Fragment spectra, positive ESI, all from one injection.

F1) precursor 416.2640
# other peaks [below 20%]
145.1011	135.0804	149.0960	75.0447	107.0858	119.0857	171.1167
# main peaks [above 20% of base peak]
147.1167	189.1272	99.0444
Peaks explained: 189.1272 C13H17O+, 147.1167 C11H15+. C21H38NO7+; most likely C21H34O7 as [M+NH4]+. No structure assigned. Confidence 0.97. Eluted at 6.6 min.

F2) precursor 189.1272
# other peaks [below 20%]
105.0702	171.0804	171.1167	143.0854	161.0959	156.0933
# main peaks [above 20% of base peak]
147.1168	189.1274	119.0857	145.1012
Fragment formulas: 147.1168 C11H15+, 119.0857 C9H11+. Ion formula C13H17O+; adduct and structure open. Confidence 1.00. Possibly an in-source product of F1. Eluted at 6.6 min.

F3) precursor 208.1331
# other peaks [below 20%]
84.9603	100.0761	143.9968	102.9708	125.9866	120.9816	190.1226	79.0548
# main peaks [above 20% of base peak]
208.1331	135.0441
Peaks explained: 135.0441 C8H7O2+, 100.0761 C5H10NO+. Ion formula C12H18NO2+; adduct and structure open. Class: Benzene and substituted derivatives. Confidence 1.00. Eluted at 6.6 min.

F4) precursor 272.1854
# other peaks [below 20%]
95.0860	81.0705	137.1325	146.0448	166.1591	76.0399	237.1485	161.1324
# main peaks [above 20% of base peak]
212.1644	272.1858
Peaks explained: 212.1644 C12H22NO2+, 137.1325 C10H17+, 95.0860 C7H11+, 81.0705 C6H9+. C14H26NO4+; most likely C14H25NO4 as [M+H]+. No structure assigned. Class: Carboxylic acids and derivatives. Confidence 0.95. Eluted at 6.6 min.

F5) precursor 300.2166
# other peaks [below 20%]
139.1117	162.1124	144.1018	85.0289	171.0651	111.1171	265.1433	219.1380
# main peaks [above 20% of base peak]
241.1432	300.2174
Assigned ions: 241.1432 C13H21O4+, 162.1124 C7H16NO3+, 144.1018 C7H14NO2+, 139.1117 C9H15O+. Ion formula C16H30NO4+; adduct and structure open. Class: Fatty Acyls. Confidence 1.00. Eluted at 6.6 min.

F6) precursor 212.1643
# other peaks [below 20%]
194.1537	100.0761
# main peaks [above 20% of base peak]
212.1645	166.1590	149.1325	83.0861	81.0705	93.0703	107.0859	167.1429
Peaks explained: 166.1590 C11H20N+, 149.1325 C11H17+. Ion formula C12H22NO2+; adduct and structure open. Confidence 1.00. Eluted at 6.6 min.

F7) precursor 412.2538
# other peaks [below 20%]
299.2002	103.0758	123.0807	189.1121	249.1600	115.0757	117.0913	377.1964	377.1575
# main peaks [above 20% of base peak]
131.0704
Peaks explained: 131.0704 C6H11O3+, 123.0807 C8H11O+, 103.0758 C5H11O2+. C18H38NO9+; most likely C18H34O9 as [M+NH4]+. No structure assigned. Confidence 0.93. Eluted at 6.6 min.

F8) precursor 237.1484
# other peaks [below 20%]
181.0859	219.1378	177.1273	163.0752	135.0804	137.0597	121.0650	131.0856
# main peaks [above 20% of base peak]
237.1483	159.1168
Assigned ions: 181.0859 C10H13O3+, 159.1168 C12H15+. Ion formula C14H21O3+; adduct and structure open. May be an in-source fragment. Confidence 1.00. Eluted at 6.6 min.

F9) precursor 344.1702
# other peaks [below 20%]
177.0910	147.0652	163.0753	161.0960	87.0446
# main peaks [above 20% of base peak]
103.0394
Peaks explained: 177.0910 C11H13O2+, 163.0753 C10H11O2+, 147.0652 C6H11O4+, 103.0394 C4H7O3+. Ion formula probably C16H26NO7+. Confidence 0.81. Eluted at 6.6 min.

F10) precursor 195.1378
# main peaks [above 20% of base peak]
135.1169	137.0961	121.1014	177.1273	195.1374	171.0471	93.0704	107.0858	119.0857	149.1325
Ion formula C12H19O2+; adduct and structure open. Confidence 1.00. Eluted at 6.7 min.

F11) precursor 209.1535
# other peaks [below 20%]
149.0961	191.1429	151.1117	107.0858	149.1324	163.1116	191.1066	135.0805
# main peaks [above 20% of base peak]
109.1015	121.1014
Assigned ions: 149.0961 C10H13O+, 121.1014 C9H13+, 109.1015 C8H13+. Ion formula C13H21O2+; adduct and structure open. Confidence 1.00. Eluted at 6.7 min.

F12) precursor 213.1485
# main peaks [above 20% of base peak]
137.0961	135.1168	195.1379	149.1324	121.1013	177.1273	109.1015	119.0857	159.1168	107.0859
Fragment formulas: 195.1379 C12H19O2+, 149.1324 C11H17+, 137.0961 C9H13O+, 135.1168 C10H15+. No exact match. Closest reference: Loliolide, CC1(C)CC(O)CC2(C)OC(=O)C=C12 ([M+H]+ 197.1172), shifted by +16.0313 (+CH4). That gives C12H20O3 ([M+H]+). The link is tentative. Eluted at 6.7 min.

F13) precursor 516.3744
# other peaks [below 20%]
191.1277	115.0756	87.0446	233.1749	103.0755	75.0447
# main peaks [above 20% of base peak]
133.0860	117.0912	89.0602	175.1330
Peaks explained: 175.1330 C9H19O3+, 133.0860 C6H13O3+, 117.0912 C6H13O2+, 89.0602 C4H9O2+. C24H54NO10+; most likely C24H50O10 as [M+NH4]+. No structure assigned. Confidence 0.98. Eluted at 6.7 min.

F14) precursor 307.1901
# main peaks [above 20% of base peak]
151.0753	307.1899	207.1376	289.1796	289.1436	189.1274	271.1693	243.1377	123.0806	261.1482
Main product ions: 289.1796 C18H25O3+, 207.1376 C13H19O2+, 189.1274 C13H17O+, 151.0753 C9H11O2+. Ion formula C18H27O4+; adduct and structure open. Confidence 1.00. Eluted at 6.7 min.

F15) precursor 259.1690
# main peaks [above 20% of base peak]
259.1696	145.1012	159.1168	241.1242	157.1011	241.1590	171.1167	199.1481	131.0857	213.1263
Main product ions: 241.1590 C17H21O+, 199.1481 C15H19+, 171.1167 C13H15+, 159.1168 C12H15+, 157.1011 C12H13+, 145.1012 C11H13+. Ion formula C17H23O2+; adduct and structure open. Confidence 1.00. Eluted at 6.7 min.

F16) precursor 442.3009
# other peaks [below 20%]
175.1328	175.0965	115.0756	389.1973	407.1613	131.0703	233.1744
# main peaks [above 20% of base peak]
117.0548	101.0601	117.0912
Main product ions: 175.1328 C9H19O3+, 175.0965 C8H15O4+, 117.0912 C6H13O2+, 117.0548 C5H9O3+, 115.0756 C6H11O2+, 101.0601 C5H9O2+. C20H44NO9+; most likely C20H40O9 as [M+NH4]+. No structure assigned. Confidence 0.95. Eluted at 6.7 min.

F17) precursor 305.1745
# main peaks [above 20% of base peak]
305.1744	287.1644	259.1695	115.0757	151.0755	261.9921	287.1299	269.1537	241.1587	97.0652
Assigned ions: 287.1644 C18H23O3+, 259.1695 C17H23O2+, 115.0757 C6H11O2+. Ion formula C18H25O4+; adduct and structure open. Confidence 1.00. Eluted at 6.7 min.

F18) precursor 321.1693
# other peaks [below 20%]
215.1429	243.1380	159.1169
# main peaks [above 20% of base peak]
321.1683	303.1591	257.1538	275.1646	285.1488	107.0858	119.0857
Fragments: 303.1591 C18H23O4+, 285.1488 C18H21O3+, 275.1646 C17H23O3+, 257.1538 C17H21O2+. Ion formula C18H25O5+; adduct and structure open. Confidence 1.00. Eluted at 6.7 min.

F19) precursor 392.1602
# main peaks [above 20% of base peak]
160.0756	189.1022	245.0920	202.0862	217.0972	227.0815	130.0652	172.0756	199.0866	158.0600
Peaks explained: 245.0920 C13H13N2O3+, 189.1022 C11H13N2O+, 160.0756 C10H10NO+. C22H22N3O4+; most likely C22H21N3O4 as [M+H]+. No structure assigned. Confidence 0.97. Eluted at 6.8 min.
Structure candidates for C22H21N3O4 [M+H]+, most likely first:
- N#CCCOc1ccc(C2OC(c3c[nH]c4ccccc34)C(=O)NC2CO)cc1: 23%
- N#CCCOc1ccc(C(O)C2COC(c3c[nH]c4ccccc34)C(=O)N2)cc1: 13%
- not listed: 64%

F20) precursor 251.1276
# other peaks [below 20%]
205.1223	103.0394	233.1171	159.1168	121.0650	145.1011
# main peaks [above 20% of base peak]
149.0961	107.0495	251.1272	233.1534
Assigned ions: 233.1171 C14H17O3+, 205.1223 C13H17O2+, 159.1168 C12H15+, 149.0961 C10H13O+, 107.0495 C7H7O+, 103.0394 C4H7O3+. Ion formula C14H19O4+; adduct and structure open. Confidence 0.99. Eluted at 6.8 min.

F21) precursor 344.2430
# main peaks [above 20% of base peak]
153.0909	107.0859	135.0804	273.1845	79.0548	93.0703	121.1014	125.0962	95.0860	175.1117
Peaks explained: 273.1845 C18H25O2+, 153.0909 C9H13O2+, 135.0804 C9H11O+, 107.0859 C8H11+. Ion formula C18H34NO5+; adduct and structure open. Confidence 1.00. Eluted at 6.8 min.

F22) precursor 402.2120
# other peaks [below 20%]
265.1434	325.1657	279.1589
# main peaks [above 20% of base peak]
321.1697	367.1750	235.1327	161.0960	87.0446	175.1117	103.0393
Fragments: 367.1750 C19H27O7+, 321.1697 C18H25O5+. C19H32NO8+; most likely C19H28O8 as [M+NH4]+. No structure assigned. Confidence 0.93. Eluted at 6.8 min.

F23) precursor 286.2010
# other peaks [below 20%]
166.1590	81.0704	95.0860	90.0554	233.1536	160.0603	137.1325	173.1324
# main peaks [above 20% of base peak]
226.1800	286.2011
Ion formula C15H28NO4+; adduct and structure open. Class: Carboxylic acids and derivatives. Confidence 1.00. Eluted at 6.8 min.

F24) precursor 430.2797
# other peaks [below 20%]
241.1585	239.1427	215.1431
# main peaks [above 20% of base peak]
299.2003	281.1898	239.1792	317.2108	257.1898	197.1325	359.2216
Main product ions: 299.2003 C20H27O2+, 281.1898 C20H25O+. C22H40NO7+; most likely C22H36O7 as [M+NH4]+. No structure assigned. Class: Prenol lipids. Confidence 0.95. Eluted at 6.8 min.

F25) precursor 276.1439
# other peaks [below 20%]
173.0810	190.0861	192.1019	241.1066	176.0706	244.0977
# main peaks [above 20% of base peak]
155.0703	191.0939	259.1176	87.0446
Assigned ions: 259.1176 C12H19O6+, 173.0810 C8H13O4+, 155.0703 C8H11O3+, 87.0446 C4H7O2+. Ion formula C12H22NO6+; adduct and structure open. Confidence 1.00. Eluted at 6.8 min.

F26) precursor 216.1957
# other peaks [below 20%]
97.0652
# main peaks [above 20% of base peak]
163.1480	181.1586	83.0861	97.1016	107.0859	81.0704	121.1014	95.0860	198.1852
Main product ions: 181.1586 C12H21O+, 163.1480 C12H19+, 97.1016 C7H13+, 83.0861 C6H11+. Ion formula C12H26NO2+; adduct and structure open. Confidence 1.00. Eluted at 6.8 min.

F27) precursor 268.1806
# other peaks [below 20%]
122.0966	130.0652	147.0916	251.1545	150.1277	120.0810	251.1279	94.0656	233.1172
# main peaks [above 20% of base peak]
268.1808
Fragment formulas: 147.0916 C9H11N2+, 130.0652 C9H8N+, 122.0966 C8H12N+. C17H22N3+; most likely C17H21N3 as [M+H]+. No structure assigned. Class: Benzene and substituted derivatives. Confidence 0.95. Eluted at 6.8 min.

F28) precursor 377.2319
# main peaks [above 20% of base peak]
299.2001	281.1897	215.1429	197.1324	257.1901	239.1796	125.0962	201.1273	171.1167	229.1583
Fragments: 299.2001 C20H27O2+, 281.1897 C20H25O+. C22H33O5+; most likely C22H32O5 as [M+H]+. No structure assigned. Confidence 0.89. Eluted at 6.8 min.

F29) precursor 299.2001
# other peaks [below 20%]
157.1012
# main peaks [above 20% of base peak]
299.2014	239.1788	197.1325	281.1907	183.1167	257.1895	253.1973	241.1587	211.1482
Fragment formulas: 281.1907 C20H25O+, 257.1895 C18H25O+, 241.1587 C17H21O+, 239.1788 C18H23+, 197.1325 C15H17+, 183.1167 C14H15+. Ion formula C20H27O2+; adduct and structure open. Confidence 1.00. Co-elutes with F24, which gives this ion as a fragment: possibly formed in the source. Eluted at 6.8 min.

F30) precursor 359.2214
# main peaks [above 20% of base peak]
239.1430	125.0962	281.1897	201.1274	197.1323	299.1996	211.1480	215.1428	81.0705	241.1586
Main product ions: 281.1897 C20H25O+, 239.1430 C17H19O+, 211.1480 C16H19+, 201.1274 C14H17O+, 197.1323 C15H17+, 125.0962 C8H13O+. Ion formula C22H31O4+; adduct and structure open. Confidence 1.00. May be an in-source fragment of F24. Eluted at 6.8 min.

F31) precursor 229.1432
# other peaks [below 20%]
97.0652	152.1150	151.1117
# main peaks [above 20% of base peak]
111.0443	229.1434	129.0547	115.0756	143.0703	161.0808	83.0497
Assigned ions: 129.0547 C6H9O3+, 115.0756 C6H11O2+, 111.0443 C6H7O2+. Ion formula C12H21O4+; adduct and structure open. Confidence 0.99. Eluted at 6.8 min.
Structure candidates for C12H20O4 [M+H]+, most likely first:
- C=CCCCOC(=O)CCCCCC(=O)O (in silico): 6%
- 1,7-dioxacyclotetradecane-8,14-dione, O=C1CCCCCC(=O)OCCCCCO1: 4%
- not listed: 90%

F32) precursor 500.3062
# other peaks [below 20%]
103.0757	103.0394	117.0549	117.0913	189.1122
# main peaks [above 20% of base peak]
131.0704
Main product ions: 131.0704 C6H11O3+, 103.0757 C5H11O2+. C22H46NO11+; most likely C22H42O11 as [M+NH4]+. No structure assigned. Confidence 0.95. Eluted at 6.8 min.

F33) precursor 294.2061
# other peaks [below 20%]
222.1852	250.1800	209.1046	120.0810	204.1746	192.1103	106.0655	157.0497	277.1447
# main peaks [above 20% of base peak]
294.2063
Fragments: 250.1800 C15H24NO2+, 222.1852 C14H24NO+, 120.0810 C8H10N+. Ion formula C17H28NO3+; adduct and structure open. Confidence 0.99. Eluted at 6.9 min.

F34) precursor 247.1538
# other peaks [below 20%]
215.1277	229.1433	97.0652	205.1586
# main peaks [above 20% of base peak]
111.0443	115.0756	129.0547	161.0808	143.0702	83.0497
Peaks explained: 161.0808 C7H13O4+, 143.0702 C7H11O3+, 129.0547 C6H9O3+, 115.0756 C6H11O2+, 111.0443 C6H7O2+, 83.0497 C5H7O+. C12H23O5+; most likely C12H22O5 as [M+H]+. No structure assigned. Confidence 0.98. Eluted at 6.9 min.

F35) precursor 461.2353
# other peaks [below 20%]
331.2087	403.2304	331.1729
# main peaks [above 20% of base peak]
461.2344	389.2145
Main product ions: 403.2304 C18H36NaO8+, 389.2145 C17H34NaO8+, 331.2087 C15H32NaO6+. C20H38NaO10+; most likely C20H38O10 as [M+Na]+. No structure assigned. Class: Carboxylic acids and derivatives. Confidence 0.98. Eluted at 6.9 min.
Structure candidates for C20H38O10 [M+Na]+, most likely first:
- CC(COC(C)COC(C)COC(C)COC(C)COC(C)C(=O)O)OCC(=O)O (in silico): 12%
- C=CCOCCOCCOCCOCCOCCOCCOCCOCCC(=O)O: 7%
- not listed: 81%

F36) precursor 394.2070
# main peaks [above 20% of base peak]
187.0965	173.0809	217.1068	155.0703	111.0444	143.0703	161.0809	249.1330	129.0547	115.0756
Peaks explained: 217.1068 C10H17O5+, 187.0965 C9H15O4+, 173.0809 C8H13O4+. C17H32NO9+; most likely C17H28O9 as [M+NH4]+. No structure assigned. Class: Carboxylic acids and derivatives. Confidence 0.92. Eluted at 6.9 min.
Structure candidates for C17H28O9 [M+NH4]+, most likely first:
- COC(=O)CCCCC(=O)OCCOCCOC(=O)CCCCC(=O)O (in silico): 14%
- not listed: 86%

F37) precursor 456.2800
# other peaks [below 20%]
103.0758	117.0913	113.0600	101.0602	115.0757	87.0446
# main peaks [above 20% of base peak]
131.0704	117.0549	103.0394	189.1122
Main product ions: 131.0704 C6H11O3+, 117.0549 C5H9O3+, 103.0394 C4H7O3+. C20H42NO10+; most likely C20H38O10 as [M+NH4]+. No structure assigned. Class: Carboxylic acids and derivatives. Confidence 0.92. Eluted at 6.9 min.

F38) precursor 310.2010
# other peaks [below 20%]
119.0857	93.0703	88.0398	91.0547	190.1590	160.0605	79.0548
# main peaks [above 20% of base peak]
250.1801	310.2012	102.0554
Fragments: 250.1801 C15H24NO2+, 119.0857 C9H11+, 102.0554 C4H8NO2+. Ion formula C17H28NO4+; adduct and structure open. Confidence 1.00. Eluted at 7.0 min.

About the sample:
Source given for the study: environmental samples
Acquired on: Q Exactive
Study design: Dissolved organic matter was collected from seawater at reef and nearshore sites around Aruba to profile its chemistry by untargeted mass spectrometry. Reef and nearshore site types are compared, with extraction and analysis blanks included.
Sample metadata: setting: nearshore; material: seawater dissolved organic matter; depth (m): 11; extract: solid phase extraction (PPL), methanol elution; method: C18 reverse phase, Q Exactive
Dataset: DOM samples from Aruba 2019
Accession: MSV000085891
